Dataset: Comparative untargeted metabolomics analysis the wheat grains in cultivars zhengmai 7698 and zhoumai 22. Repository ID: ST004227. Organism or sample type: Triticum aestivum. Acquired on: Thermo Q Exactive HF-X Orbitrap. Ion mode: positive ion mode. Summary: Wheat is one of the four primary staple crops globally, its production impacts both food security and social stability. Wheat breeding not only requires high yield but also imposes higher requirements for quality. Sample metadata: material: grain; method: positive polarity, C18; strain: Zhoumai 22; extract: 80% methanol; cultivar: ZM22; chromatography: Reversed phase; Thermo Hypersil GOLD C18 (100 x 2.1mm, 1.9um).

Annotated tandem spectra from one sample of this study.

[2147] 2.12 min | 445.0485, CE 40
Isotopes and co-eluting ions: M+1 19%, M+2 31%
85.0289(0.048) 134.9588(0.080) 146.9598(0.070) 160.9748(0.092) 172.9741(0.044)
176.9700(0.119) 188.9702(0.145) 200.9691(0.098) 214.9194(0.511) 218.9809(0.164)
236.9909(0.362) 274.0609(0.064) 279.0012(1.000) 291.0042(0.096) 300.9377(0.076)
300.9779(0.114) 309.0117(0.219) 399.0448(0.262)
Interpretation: Unknown.

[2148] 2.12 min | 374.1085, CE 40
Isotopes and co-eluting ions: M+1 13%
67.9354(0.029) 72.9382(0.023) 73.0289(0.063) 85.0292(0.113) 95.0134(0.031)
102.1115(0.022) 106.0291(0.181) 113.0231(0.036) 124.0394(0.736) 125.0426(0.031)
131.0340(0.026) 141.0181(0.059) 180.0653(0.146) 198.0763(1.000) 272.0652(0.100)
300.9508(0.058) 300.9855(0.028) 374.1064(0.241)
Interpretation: Ion formula C15H20NO10+; adduct and structure open. Class: Organooxygen compounds. Estimated probability 1.00.
Peak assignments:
- 374.1064 C15H20NO10+ (precursor)
- 198.0763 C9H12NO4+
- 180.0653 C9H10NO3+
- 141.0181 C6H5O4+
- 124.0394 C6H6NO2+
- 106.0291 C6H4NO+
- 85.0292 C4H5O2+
- 73.0289 C3H5O2+

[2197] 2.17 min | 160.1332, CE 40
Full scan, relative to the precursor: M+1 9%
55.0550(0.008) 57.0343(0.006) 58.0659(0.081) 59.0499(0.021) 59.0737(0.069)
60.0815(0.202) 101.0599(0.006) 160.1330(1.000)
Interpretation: Ion formula C8H18NO2+; adduct and structure open. Estimated probability 1.00.
Peak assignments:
- 160.1330 C8H18NO2+ (precursor)
- 60.0815 C3H10N+
- 59.0499 C3H7O+
- 58.0659 C3H8N+

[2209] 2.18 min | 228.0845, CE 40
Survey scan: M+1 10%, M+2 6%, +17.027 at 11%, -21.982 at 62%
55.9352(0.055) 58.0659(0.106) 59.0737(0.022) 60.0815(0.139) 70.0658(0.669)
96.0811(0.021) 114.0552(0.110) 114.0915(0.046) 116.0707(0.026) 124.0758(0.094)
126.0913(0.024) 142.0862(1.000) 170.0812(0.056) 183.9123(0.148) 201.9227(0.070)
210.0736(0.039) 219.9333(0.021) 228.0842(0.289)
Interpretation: Ion formula C8H15NNaO5+; adduct and structure open. Another ion of the same compound would help confirm this. Estimated probability 0.94.
Peak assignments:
- 228.0842 C8H15NNaO5+ (precursor)
- 170.0812 C8H12NO3+
- 142.0862 C7H12NO2+
- 124.0758 C7H10NO+
- 114.0915 C6H12NO+
- 114.0552 C5H8NO2+
- 70.0658 C4H8N+
- 60.0815 C3H10N+
- 58.0659 C3H8N+

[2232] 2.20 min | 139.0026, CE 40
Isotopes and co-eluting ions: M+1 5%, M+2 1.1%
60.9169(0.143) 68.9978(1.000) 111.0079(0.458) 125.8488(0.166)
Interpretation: Ion formula C6H3O4+; adduct and structure open. Estimated probability 0.94.
Ranked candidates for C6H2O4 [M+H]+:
- 3,7-dioxatricyclo[4.1.1.02,4]octa-1,4,6(8)-triene-5,8-diol, Oc1c2c(O)c3c(c1O2)O3 (6%)
- cyclohex-5-ene-1,2,3,4-tetrone, O=c1ccc(=O)c(=O)c1=O (5%)
- none of these (89%)
Peak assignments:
- 111.0079 C5H3O3+
- 68.9978 C3HO2+

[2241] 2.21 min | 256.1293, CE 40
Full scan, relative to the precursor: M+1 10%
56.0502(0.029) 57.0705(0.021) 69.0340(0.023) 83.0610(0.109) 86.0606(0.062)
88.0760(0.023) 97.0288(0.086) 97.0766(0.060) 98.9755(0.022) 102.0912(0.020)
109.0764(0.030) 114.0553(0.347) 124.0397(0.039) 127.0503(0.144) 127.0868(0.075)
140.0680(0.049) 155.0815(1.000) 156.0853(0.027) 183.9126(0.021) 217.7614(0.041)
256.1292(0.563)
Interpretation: Ion formula C11H18N3O4+; adduct and structure open. Class: Carboxylic acids and derivatives. Estimated probability 0.96.
Peak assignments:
- 256.1292 C11H18N3O4+ (precursor)
- 155.0815 C7H11N2O2+
- 127.0868 C6H11N2O+
- 127.0503 C5H7N2O2+
- 114.0553 C5H8NO2+
- 97.0766 C5H9N2+
- 97.0288 C5H5O2+
- 86.0606 C4H8NO+
- 83.0610 C4H7N2+

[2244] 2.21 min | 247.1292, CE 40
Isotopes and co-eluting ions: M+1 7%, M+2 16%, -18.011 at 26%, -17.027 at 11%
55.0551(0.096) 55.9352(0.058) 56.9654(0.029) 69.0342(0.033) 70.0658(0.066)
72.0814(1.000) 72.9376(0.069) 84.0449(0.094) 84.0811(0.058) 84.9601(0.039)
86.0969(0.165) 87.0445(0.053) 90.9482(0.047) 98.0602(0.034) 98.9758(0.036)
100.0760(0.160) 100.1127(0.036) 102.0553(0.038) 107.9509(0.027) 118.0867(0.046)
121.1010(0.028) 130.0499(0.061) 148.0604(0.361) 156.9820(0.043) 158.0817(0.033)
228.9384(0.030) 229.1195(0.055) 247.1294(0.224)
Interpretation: Formula C10H18N2O5, ion [M+H]+. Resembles Val-Glu (OC(=O)C(CCC(=O)O)NC(=O)C(N)C(C)C) but not peak for peak; possibly an isomer. (Organic acids and derivatives / Carboxylic acids and derivatives).
Peak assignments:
- 247.1294 C10H19N2O5+ (precursor)
- 148.0604 C5H10NO4+
- 130.0499 C5H8NO3+
- 102.0553 C4H8NO2+
- 84.0449 C4H6NO+
- 72.0814 C4H10N+
- 55.0551 C4H7+

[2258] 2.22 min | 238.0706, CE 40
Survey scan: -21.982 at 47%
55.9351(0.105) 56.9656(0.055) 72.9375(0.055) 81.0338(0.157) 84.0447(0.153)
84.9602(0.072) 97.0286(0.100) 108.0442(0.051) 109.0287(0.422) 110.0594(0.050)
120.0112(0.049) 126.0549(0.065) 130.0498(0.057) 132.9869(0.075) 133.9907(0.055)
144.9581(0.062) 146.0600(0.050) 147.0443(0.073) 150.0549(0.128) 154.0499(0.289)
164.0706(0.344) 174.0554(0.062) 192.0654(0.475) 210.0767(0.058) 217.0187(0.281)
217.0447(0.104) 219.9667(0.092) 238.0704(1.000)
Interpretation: Best ion formula, uncertain: C11H12NO5+. Estimated probability 0.77.
Peak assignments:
- 238.0704 C11H12NO5+ (precursor)
- 210.0767 C10H12NO4+
- 192.0654 C10H10NO3+
- 174.0554 C10H8NO2+
- 164.0706 C9H10NO2+
- 154.0499 C7H8NO3+
- 150.0549 C8H8NO2+
- 147.0443 C9H7O2+
- 146.0600 C9H8NO+
- 130.0498 C5H8NO3+
- 126.0549 C6H8NO2+
- 110.0594 C6H8NO+
- 109.0287 C6H5O2+
- 108.0442 C6H6NO+
- 97.0286 C5H5O2+
- 84.0447 C4H6NO+
- 81.0338 C5H5O+
